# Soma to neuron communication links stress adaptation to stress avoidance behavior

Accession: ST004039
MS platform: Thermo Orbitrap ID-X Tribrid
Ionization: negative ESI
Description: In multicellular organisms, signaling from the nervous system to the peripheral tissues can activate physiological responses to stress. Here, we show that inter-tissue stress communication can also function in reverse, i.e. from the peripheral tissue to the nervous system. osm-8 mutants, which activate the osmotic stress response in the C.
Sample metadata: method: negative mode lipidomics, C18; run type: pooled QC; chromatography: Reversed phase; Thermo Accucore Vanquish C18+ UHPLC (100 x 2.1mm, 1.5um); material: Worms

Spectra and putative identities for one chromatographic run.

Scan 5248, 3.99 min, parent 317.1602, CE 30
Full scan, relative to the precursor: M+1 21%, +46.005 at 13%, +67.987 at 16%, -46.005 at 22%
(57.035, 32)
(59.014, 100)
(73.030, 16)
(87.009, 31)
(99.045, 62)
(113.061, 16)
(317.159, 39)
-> The ion is C15H25O7-. Estimated probability 0.92.
Assigned peaks: 57.035 = C3H5O- | 59.014 = C2H3O2- | 73.030 = C3H5O2- | 87.009 = C3H3O3- | 99.045 = C5H7O2- | 113.061 = C6H9O2- | 317.159 = precursor

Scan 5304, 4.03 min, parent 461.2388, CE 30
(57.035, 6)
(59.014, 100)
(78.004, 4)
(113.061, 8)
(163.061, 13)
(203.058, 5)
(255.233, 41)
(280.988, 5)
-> The ion is C22H37O10-. Another ion of the same compound would help confirm this. Estimated probability 0.90.
Assigned peaks: 57.035 = C3H5O- | 59.014 = C2H3O2- | 113.061 = C6H9O2- | 163.061 = C6H11O5- | 255.233 = C16H31O2-

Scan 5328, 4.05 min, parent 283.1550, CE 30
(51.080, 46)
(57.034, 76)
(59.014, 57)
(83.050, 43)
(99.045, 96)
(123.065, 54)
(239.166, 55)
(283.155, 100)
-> The ion is C15H23O5-. Estimated probability 0.91.
Assigned peaks: 57.034 = C3H5O- | 59.014 = C2H3O2- | 83.050 = C5H7O- | 99.045 = C5H7O2- | 239.166 = C14H23O3- loss of CO2 | 283.155 = precursor
Ranked candidates for C15H24O5 [M-H]-: Dihydroartemisinin, CC1CCC2C(C)C(O)OC3OC4(C)CCC1C32OO4, p=21% | something else, p=79%

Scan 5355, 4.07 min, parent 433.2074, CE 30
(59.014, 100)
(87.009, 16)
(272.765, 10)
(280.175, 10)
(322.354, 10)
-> The ion is C20H33O10-. Estimated probability 0.91.
Assigned peaks: 59.014 = C2H3O2- | 87.009 = C3H3O3-

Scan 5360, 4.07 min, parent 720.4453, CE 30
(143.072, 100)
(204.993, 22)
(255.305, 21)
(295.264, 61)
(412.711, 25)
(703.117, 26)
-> No confident match or formula.

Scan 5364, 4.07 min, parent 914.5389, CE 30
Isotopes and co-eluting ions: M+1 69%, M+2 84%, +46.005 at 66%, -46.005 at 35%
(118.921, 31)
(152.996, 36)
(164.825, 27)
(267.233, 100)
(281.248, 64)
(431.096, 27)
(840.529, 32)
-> No confident match or formula.

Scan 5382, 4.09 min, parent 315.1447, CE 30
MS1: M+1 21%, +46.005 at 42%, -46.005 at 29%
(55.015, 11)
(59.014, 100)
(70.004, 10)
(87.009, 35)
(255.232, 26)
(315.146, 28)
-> The ion is C15H23O7-. Another ion of the same compound would help confirm this. Estimated probability 0.93.
Assigned peaks: 59.014 = C2H3O2- | 87.009 = C3H3O3- | 315.146 = precursor

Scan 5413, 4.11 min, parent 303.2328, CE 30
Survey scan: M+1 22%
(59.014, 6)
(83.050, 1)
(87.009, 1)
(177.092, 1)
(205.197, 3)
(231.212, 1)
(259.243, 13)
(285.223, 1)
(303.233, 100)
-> FA 20:4, C20H32O2, [M-H]- (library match). Double-bond position and branching are not determined.
Assigned peaks: 59.014 = C2H3O2- | 83.050 = C5H7O- | 177.092 = C11H13O2- | 205.197 = C15H25- loss of C5H6O2 | 231.212 = C17H27- loss of C3H4O2 | 259.243 = C19H31- loss of CO2 | 285.223 = C20H29O- loss of H2O | 303.233 = precursor

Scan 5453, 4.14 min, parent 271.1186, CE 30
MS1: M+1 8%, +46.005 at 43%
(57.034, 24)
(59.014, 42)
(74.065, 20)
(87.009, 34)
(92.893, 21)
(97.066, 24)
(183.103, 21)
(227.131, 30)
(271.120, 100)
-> The ion is C13H19O6-. Estimated probability 0.99.
Assigned peaks: 57.034 = C3H5O- | 59.014 = C2H3O2- | 87.009 = C3H3O3- | 97.066 = C6H9O- | 183.103 = C10H15O3- loss of C3H4O3 | 271.120 = precursor

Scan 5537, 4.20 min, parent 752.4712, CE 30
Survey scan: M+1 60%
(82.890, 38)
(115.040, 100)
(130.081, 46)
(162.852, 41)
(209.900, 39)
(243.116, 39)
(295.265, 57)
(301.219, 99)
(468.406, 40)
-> No confident match or formula.

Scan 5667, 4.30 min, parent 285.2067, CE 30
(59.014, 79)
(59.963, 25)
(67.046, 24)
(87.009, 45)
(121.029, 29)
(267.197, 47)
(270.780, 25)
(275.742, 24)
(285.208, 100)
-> The ion is C16H29O4-. Estimated probability 1.00.
Assigned peaks: 59.014 = C2H3O2- | 87.009 = C3H3O3- | 121.029 = C7H5O2- | 267.197 = C16H27O3- loss of H2O | 285.208 = precursor

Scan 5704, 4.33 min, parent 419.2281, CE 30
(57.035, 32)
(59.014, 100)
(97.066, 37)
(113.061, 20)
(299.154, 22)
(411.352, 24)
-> The ion is C20H35O9-. Estimated probability 0.94.
Assigned peaks: 57.035 = C3H5O- | 59.014 = C2H3O2- | 97.066 = C6H9O- | 113.061 = C6H9O2-

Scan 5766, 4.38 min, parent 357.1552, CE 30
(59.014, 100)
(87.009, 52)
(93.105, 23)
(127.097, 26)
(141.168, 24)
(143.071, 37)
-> The ion is C17H25O8-. Estimated probability 0.96.
Assigned peaks: 59.014 = C2H3O2- | 87.009 = C3H3O3- | 143.071 = C7H11O3-

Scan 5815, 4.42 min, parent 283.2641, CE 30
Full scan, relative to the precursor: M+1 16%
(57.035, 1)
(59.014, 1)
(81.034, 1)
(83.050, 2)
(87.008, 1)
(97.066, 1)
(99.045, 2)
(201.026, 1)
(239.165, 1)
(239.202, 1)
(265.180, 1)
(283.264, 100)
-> C18H35O2-; most likely C18H36O2 as [M-H]-. No structure assigned. Likely class: Fatty Acyls. Estimated probability 0.93.
Assigned peaks: 57.035 = C3H5O- | 59.014 = C2H3O2- | 81.034 = C5H5O- | 83.050 = C5H7O- | 97.066 = C6H9O- | 99.045 = C5H7O2- | 239.202 = C15H27O2- loss of C3H8 | 283.264 = precursor

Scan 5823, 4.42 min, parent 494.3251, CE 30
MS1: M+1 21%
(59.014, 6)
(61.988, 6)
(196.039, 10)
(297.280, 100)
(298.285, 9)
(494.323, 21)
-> Level 3: LPE 19:0 | C24H50NO7P | [M-H]-. The spectrum gives chain length, not branching or attachment site.
Assigned peaks: 59.014 = C2H3O2- | 196.039 = C5H11NO5P- | 297.280 = C19H37O2- | 494.323 = precursor

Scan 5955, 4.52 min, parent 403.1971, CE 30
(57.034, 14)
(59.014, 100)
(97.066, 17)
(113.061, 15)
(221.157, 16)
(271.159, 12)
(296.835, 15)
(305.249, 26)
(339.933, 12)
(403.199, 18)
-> The ion is C19H31O9-. Estimated probability 0.99.
Assigned peaks: 57.034 = C3H5O- | 59.014 = C2H3O2- | 97.066 = C6H9O- | 113.061 = C6H9O2- | 403.199 = precursor

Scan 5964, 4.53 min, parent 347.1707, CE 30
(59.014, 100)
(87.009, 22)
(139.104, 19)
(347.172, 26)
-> The ion is C16H27O8-. Estimated probability 0.94.
Assigned peaks: 59.014 = C2H3O2- | 87.009 = C3H3O3- | 347.172 = precursor

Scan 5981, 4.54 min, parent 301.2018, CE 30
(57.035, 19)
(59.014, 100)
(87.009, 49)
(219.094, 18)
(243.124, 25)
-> The ion is C16H29O5-. Estimated probability 0.99.
Assigned peaks: 57.035 = C3H5O- | 59.014 = C2H3O2- | 87.009 = C3H3O3- | 243.124 = C12H19O5- loss of C4H10

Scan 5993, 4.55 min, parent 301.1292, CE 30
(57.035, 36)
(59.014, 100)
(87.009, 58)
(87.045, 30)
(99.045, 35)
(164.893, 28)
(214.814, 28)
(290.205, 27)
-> The ion is C14H21O7-. Estimated probability 0.98.
Assigned peaks: 57.035 = C3H5O- | 59.014 = C2H3O2- | 87.009 = C3H3O3- | 87.045 = C4H7O2- | 99.045 = C5H7O2-

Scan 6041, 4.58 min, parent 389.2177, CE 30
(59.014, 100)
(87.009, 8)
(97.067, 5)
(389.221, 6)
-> The ion is C19H33O8-. Estimated probability 0.92.
Assigned peaks: 59.014 = C2H3O2- | 87.009 = C3H3O3- | 97.067 = C6H9O- | 389.221 = precursor

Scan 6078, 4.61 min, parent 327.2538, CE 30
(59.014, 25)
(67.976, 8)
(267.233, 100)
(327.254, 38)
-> The ion is C19H35O4-. Estimated probability 0.99.
Assigned peaks: 59.014 = C2H3O2- | 267.233 = C17H31O2- loss of C2H4O2 | 327.254 = precursor

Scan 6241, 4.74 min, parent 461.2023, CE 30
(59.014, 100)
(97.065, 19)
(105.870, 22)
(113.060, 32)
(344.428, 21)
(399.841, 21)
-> The ion is C21H33O11-. Estimated probability 0.97.
Assigned peaks: 59.014 = C2H3O2- | 97.065 = C6H9O- | 113.060 = C6H9O2-

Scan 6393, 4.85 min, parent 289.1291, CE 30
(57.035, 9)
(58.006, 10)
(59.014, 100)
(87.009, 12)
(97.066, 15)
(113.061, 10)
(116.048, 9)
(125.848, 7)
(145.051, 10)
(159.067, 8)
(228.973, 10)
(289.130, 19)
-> Tentative composition C13H21O7-. Estimated probability 0.80.
Assigned peaks: 57.035 = C3H5O- | 59.014 = C2H3O2- | 87.009 = C3H3O3- | 97.066 = C6H9O- | 113.061 = C6H9O2- | 145.051 = C6H9O4- | 289.130 = precursor

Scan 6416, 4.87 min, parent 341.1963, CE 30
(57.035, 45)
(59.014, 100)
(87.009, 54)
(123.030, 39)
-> The ion is C18H29O6-. Estimated probability 0.99.
Assigned peaks: 57.035 = C3H5O- | 59.014 = C2H3O2- | 87.009 = C3H3O3- | 123.030 = C3H7O5-

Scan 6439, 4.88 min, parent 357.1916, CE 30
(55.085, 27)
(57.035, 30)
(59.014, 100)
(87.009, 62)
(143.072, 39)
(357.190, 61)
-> The ion is C18H29O7-. Estimated probability 0.93.
Assigned peaks: 57.035 = C3H5O- | 59.014 = C2H3O2- | 87.009 = C3H3O3- | 143.072 = C7H11O3- | 357.190 = precursor

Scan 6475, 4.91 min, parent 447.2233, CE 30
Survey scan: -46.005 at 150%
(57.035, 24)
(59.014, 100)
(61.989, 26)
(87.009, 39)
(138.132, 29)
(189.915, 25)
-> The ion is C21H35O10-. Estimated probability 0.95.
Assigned peaks: 57.035 = C3H5O- | 59.014 = C2H3O2- | 87.009 = C3H3O3-

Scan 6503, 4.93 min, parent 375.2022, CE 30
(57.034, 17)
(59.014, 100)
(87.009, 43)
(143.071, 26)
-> The ion is C18H31O8-. Estimated probability 0.96.
Assigned peaks: 57.034 = C3H5O- | 59.014 = C2H3O2- | 87.009 = C3H3O3- | 143.071 = C7H11O3-

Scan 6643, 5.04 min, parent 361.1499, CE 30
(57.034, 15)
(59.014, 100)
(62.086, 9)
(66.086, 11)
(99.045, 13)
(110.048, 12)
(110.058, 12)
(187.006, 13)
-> The ion is C16H25O9-. Estimated probability 0.98.
Assigned peaks: 57.034 = C3H5O- | 59.014 = C2H3O2- | 99.045 = C5H7O2-

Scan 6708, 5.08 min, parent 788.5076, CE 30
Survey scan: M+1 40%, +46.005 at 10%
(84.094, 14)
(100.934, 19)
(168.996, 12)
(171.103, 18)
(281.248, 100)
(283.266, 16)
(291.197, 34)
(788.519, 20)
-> Unassigned.
